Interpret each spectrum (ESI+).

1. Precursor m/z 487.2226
121.0645 4
133.0646 5 C9H9O+
161.0594 100 C10H9O2+
190.0862 2
212.1071 15 C14H14NO+
230.1177 9 C14H16NO2+
309.1599 12 C19H21N2O2+
327.1708 3
346.1433 2
Call: Ion formula C29H31N2O5+; adduct and structure open. Estimated probability 0.94. Retention time: 549 s.

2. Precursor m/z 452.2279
121.0645 15 C8H9O+
149.0598 11 C9H9O2+
151.0752 10 C9H11O2+
152.0705 19 C8H10NO2+
161.0599 14 C10H9O2+
166.0623 19 C9H10O3+•
167.0703 22 C9H11O3+
179.0704 6 C10H11O3+
180.0784 12 C10H12O3+•
181.0860 100 C10H13O3+
191.0701 11 C11H11O3+
193.0860 12 C11H13O3+
195.1015 49 C11H15O3+
206.0936 7
315.1234 8
316.1312 10
332.1260 12 C18H20O6+•
346.1424 6
Call: C23H34NO8+; most likely C23H30O8 as [M+NH4]+. No structure assigned. Estimated probability 0.96. Retention time: 555 s.

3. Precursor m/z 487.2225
98.0601 4
121.0647 7 C8H9O+
133.0647 3
134.0593 2
161.0596 100 C10H9O2+
162.0908 2
230.1178 15 C14H16NO2+
254.1160 2
258.1149 2
265.1223 9 C18H17O2+
327.1696 4
372.1592 24 C24H22NO3+
390.1703 3
400.1565 3
Call: Ion formula C29H31N2O5+; adduct and structure open. Estimated probability 0.94. Retention time: 555 s.

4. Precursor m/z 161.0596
53.0385 3
55.0178 3
66.0463 5
77.0385 2
79.0541 74 C6H7+ (C4H2O2 lost)
89.0385 4 C7H5+ (C3H4O2 lost)
90.0463 34 C7H6+•
91.0541 5 C7H7+ (C3H2O2 lost)
92.0256 3
95.0490 39 C6H7O+ (C4H2O lost)
102.0464 3
103.0541 56 C8H7+ (C2H2O2 lost)
105.0698 23 C8H9+ (C2O2 lost)
115.0542 3
118.0413 74 C8H6O+•
133.0648 100 C9H9O+ (CO lost)
161.0599 6 precursor
Call: Ion formula C10H9O2+; adduct and structure open. Possibly formed in the source. Estimated probability 0.99. Retention time: 556 s.

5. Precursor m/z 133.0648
53.0386 7 C4H5+ (C5H4O lost)
66.0462 14
77.0384 23 C6H5+ (C3H4O lost)
79.0540 65 C6H7+ (C3H2O lost)
89.0017 25
89.0385 26 C7H5+ (C2H4O lost)
90.0463 100 C7H6+•
91.0539 12 C7H7+ (C2H2O lost)
92.0255 10
95.0489 78 C6H7O+ (C3H2 lost)
100.9565 8
102.0462 7
103.0541 54 C8H7+ (CH2O lost)
105.0696 22 C8H9+ (CO lost)
117.9595 49
118.0413 70 C8H6O+•
118.9597 8
133.0648 25 precursor
Call: Ion formula C9H9O+; adduct and structure open. Possibly formed in the source. Estimated probability 1.00. Retention time: 556 s.

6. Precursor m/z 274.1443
67.0541 6 C5H7+
82.0285 9 C4H4NO+
82.0648 8 C5H8N+
84.0442 17 C4H6NO+
84.0807 3
103.0540 7 C8H7+
105.0692 2
110.0599 24 C6H8NO+
112.0754 4 C6H10NO+
121.0646 4 C8H9O+
131.0490 39 C9H7O+
135.0441 5 C8H7O2+
135.0798 4 C9H11O+
148.0519 7
163.0748 9 C10H11O2+
176.0468 15 C10H8O3+•
191.0701 100 C11H11O3+ (C5H9N lost)
201.0546 3
Call: C16H20NO3+; most likely C16H19NO3 as [M+H]+. No structure assigned. Estimated probability 0.90. Retention time: 557 s.

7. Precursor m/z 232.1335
55.0540 14 C4H7+
55.9343 2
56.0494 3
70.0648 7 C4H8N+
72.0805 3
98.0597 18 C5H8NO+
100.0754 100 C5H10NO+
105.0695 10 C8H9+
121.0645 9 C8H9O+
133.0647 26 C9H9O+ (C5H9NO lost)
161.0597 90 C10H9O2+ (C4H9N lost)
163.0650 3
232.1334 2 precursor
Call: Ion formula C14H18NO2+; adduct and structure open. Estimated probability 1.00. Retention time: 558 s.

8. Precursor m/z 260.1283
55.0176 10 C3H3O+
82.0284 100 C4H4NO+
83.0124 18 C4H3O2+
91.0539 6 C7H7+
98.0597 76 C5H8NO+
100.0390 47 C4H6NO2+
105.0695 70 C8H9+
121.0645 9 C8H9O+
128.0704 12 C6H10NO2+
133.0646 20 C9H9O+
141.0697 2
168.0807 6 C12H10N+ (C3H8O3 lost)
169.0648 5 C12H9O+ (C3H9NO2 lost)
186.0915 3
196.0757 8 C13H10NO+ (C2H8O2 lost)
Call: Ion formula C15H18NO3+; adduct and structure open. Estimated probability 1.00. Retention time: 559 s.

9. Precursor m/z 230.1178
55.0178 3
55.0541 19 C4H7+
55.9344 2
70.0649 8 C4H8N+
72.0807 3
82.0286 3
91.0538 2
98.0599 23 C5H8NO+
100.0754 24 C5H10NO+
105.0697 8 C8H9+
114.9712 3
121.0645 12 C8H9O+
132.9816 2
133.0646 30 C9H9O+ (C5H7NO lost)
161.0595 100 C10H9O2+ (C4H7N lost)
162.0637 2
163.0658 5
Call: Ion formula C14H16NO2+; adduct and structure open. Estimated probability 1.00. Retention time: 561 s.

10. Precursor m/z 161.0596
53.0384 3
55.0177 3
66.0462 7
77.0383 9 C6H5+ (C4H4O2 lost)
78.9303 3
79.0539 86 C6H7+ (C4H2O2 lost)
89.0383 4 C7H5+ (C3H4O2 lost)
90.0461 36 C7H6+•
91.0540 5 C7H7+ (C3H2O2 lost)
92.0255 2
95.0489 37 C6H7O+ (C4H2O lost)
102.0462 4
103.0539 60 C8H7+ (C2H2O2 lost)
105.0696 25 C8H9+ (C2O2 lost)
115.0541 2
118.0411 78 C8H6O+•
133.0646 100 C9H9O+ (CO lost)
161.0596 5 precursor
Call: Ion formula C10H9O2+; adduct and structure open. Possibly formed in the source. Estimated probability 0.99. Retention time: 563 s.

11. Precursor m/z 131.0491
53.0384 3
71.9290 12
72.9369 5
77.0383 10 C6H5+ (C3H2O lost)
89.9395 2
90.9473 3
95.0489 48
102.0461 3
103.0539 100 C8H7+ (CO lost)
105.0443 2
107.9501 3
Call: Ion formula C9H7O+; adduct and structure open. Estimated probability 1.00. Retention time: 563 s.

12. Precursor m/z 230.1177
55.0176 3 C3H3O+
68.0492 25 C4H6N+
96.0441 48 C5H6NO+
98.0597 25 C5H8NO+
105.0696 6 C8H9+
118.0411 2
122.0598 2 C7H8NO+
133.0646 46 C9H9O+ (C5H7NO lost)
161.0596 100 C10H9O2+ (C4H7N lost)
Call: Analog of Piperlotine A (COc1ccc(C=CC(=O)N2CCCC2)cc1); mass difference -2.0157, -H2. Likely C14H15NO2, observed as [M+H]+. Most simply two fewer hydrogens (one more ring or double bond), position undetermined. The scaffold is a hypothesis. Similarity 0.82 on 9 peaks. Retention time: 563 s.

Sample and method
Species: Piper
Instrument: Orbitrap ID-X
Preparation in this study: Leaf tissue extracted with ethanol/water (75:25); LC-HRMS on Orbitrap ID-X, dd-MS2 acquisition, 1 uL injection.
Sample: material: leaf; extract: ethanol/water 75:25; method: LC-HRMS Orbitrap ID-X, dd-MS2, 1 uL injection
Dataset: Piper Plants LC-HRMS Screening
